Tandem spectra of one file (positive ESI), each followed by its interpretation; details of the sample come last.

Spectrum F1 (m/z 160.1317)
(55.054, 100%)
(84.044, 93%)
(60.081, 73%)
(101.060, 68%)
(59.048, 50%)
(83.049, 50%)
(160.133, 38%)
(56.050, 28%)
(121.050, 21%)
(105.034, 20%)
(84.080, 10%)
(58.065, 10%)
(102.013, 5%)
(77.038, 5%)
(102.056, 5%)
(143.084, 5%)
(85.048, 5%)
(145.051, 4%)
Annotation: The ion is C8H18NO2+. (p = 0.99). RT 188 s.
Fragment ions: 55.054: C4H7+ | 56.050: C3H6N+ | 58.065: C3H8N+ | 59.048: C3H7O+ | 60.081: C3H10N+ | 77.038: C6H5+ (C2H13NO2 lost) | 83.049: C5H7O+ (C3H11NO lost) | 84.044: C4H6NO+ (C4H12O lost) | 84.080: C5H10N+ (C3H8O2 lost) | 101.060: C5H9O2+ (C3H9N lost) | 102.056: C4H8NO2+ (C4H10 lost) | 160.133: C8H18NO2+ precursor

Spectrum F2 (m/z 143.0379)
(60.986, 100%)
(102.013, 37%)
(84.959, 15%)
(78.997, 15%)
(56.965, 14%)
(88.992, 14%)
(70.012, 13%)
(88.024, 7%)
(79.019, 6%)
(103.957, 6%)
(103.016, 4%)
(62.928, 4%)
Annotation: Not annotated. RT 135 s.

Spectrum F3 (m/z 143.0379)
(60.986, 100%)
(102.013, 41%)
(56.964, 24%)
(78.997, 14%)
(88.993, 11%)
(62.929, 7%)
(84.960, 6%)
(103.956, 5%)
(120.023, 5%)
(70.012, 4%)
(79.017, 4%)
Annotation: Unknown. RT 110 s.

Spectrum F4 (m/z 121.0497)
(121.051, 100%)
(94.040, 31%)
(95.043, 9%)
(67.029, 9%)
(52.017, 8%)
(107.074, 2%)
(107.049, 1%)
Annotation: The ion is C5H5N4+. (p = 1.00). RT 155 s.
Fragment ions: 52.017: C3H2N+ (C2H3N3 lost) | 67.029: C3H3N2+ (C2H2N2 lost) | 94.040: C4H4N3+ (HCN lost) | 121.051: C5H5N4+ precursor

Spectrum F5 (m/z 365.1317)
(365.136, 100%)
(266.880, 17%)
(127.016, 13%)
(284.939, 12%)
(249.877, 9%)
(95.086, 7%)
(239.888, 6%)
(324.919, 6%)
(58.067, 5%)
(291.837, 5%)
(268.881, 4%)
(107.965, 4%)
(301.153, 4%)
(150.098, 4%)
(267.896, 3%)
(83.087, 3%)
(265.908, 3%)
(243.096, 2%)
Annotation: No confident match or formula. RT 92 s.

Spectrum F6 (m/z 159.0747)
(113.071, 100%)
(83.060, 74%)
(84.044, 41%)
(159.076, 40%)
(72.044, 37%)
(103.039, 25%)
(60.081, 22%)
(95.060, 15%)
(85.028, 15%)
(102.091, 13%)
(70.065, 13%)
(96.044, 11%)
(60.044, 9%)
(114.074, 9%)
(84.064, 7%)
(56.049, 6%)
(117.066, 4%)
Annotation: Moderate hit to 5-hydroxyectoine, CC1=NC(C(=O)O)C(O)CN1; C6H10N2O3 as [M+H]+. The formula is firmer than the structure. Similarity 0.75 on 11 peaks. RT 165 s.
Fragment ions: 56.049: C3H6N+ | 60.044: C2H6NO+ (C4H5NO2 lost) | 72.044: C3H6NO+ (C3H5NO2 lost) | 83.060: C4H7N2+ (C2H4O3 lost) | 84.044: C4H6NO+ (C2H5NO2 lost) | 95.060: C5H7N2+ (CH2O2 + H2O lost) | 96.044: C5H6NO+ (CH5NO2 lost) | 113.071: C5H9N2O+ (CH2O2 lost) | 117.066: C4H9N2O2+ (C2H2O lost) | 159.076: C6H11N2O3+ precursor

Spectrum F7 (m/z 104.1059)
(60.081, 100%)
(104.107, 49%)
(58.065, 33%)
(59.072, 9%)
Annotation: Best structure, with high confidence: Choline, C[N+](C)(C)CCO (C5H14NO, [M]+). Class: Organonitrogen compounds. (p = 0.93). RT 163 s.
Chance of each structure for C5H14NO [M]+: Choline, C[N+](C)(C)CCO, p=0.93 | other, p=0.07
Fragment ions: 58.065: C3H8N+ dimethyliminium | 60.081: C3H10N+ protonated trimethylamine | 104.107: C5H14NO+ precursor

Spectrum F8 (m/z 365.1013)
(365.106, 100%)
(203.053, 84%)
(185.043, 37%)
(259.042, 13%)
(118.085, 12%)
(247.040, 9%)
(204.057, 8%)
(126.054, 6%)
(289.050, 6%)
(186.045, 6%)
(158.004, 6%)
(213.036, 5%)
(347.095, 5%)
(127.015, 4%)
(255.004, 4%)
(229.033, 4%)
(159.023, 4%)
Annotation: The ion is C12H22NaO11+. (p = 0.99). RT 174 s.
Fragment ions: 203.053: C6H12NaO6+ | 229.033: C7H10NaO7+ | 259.042: C8H12NaO8+ | 347.095: C12H20NaO10+ (H2O lost) | 365.106: C12H22NaO11+ precursor

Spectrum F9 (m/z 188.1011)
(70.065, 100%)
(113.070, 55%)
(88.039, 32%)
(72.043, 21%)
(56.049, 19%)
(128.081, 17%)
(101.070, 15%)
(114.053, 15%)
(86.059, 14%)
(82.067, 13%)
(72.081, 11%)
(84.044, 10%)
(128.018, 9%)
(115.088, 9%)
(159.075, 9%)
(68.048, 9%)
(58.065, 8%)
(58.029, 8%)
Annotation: Likely formula C7H13N3O3 ([M+H]+, ion C7H14N3O3+). (p = 0.93). RT 179 s.
Fragment ions: 56.049: C3H6N+ | 58.029: C2H4NO+ | 58.065: C3H8N+ | 70.065: C4H8N+ | 72.043: C3H6NO+ | 72.081: C4H10N+ | 84.044: C4H6NO+ | 86.059: C4H8NO+ | 88.039: C3H6NO2+ | 113.070: C5H9N2O+ (C2H5NO2 lost) | 128.081: C5H10N3O+ (C2H4O2 lost)

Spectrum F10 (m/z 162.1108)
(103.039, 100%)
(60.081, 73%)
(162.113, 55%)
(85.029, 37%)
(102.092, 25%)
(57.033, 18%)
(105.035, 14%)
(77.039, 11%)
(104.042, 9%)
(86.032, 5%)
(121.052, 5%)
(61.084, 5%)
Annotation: The ion is C7H16NO3+. (p = 1.00). RT 166 s.
Fragment ions: 57.033: C3H5O+ | 60.081: C3H10N+ | 77.039: C6H5+ (CH11NO3 lost) | 85.029: C4H5O2+ (C3H11NO lost) | 102.092: C5H12NO+ (C2H4O2 lost) | 103.039: C4H7O3+ (C3H9N lost) | 162.113: C7H16NO3+ precursor

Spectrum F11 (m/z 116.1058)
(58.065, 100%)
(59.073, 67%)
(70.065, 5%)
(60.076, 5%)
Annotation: The ion is C6H14NO+. (p = 1.00). RT 229 s.
Chance of each structure for C6H14NO [M]+: Acetonyltrimethylammonium, CC(=O)C[N+](C)(C)C, p=0.36 | 2-methoxyethenyl(trimethyl)azanium, COC=C[N+](C)(C)C, p=0.04 | trimethyl(prop-2-enoxy)azanium, C=CCO[N+](C)(C)C, p=0.03 | other, p=0.57
Fragment ions: 58.065: C3H8N+ (C3H6O lost) | 70.065: C4H8N+ (C2H6O lost)

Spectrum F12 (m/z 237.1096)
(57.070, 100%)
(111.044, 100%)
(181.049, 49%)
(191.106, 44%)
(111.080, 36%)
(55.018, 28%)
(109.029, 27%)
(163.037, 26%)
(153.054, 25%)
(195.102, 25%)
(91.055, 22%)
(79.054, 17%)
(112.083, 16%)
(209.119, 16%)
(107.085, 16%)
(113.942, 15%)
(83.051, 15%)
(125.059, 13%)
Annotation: The ion is C13H17O4+. (p = 0.99). RT 28 s.
Fragment ions: 55.018: C3H3O+ | 57.070: C4H9+ | 79.054: C6H7+ | 91.055: C7H7+ | 107.085: C8H11+ | 109.029: C6H5O2+ | 111.044: C6H7O2+ | 111.080: C7H11O+ | 125.059: C7H9O2+ | 153.054: C8H9O3+ (C5H8O lost) | 181.049: C9H9O4+ (C4H8 lost) | 195.102: C11H15O3+ (C2H2O lost)

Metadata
Sample origin: Streptomyces sp.
Material: mycelium
Strain: CBMAI 2043
Study: Endophytic Streptomyces sp. CBMAI 2043
Keywords: Streptomyces, endophytic, Citrus
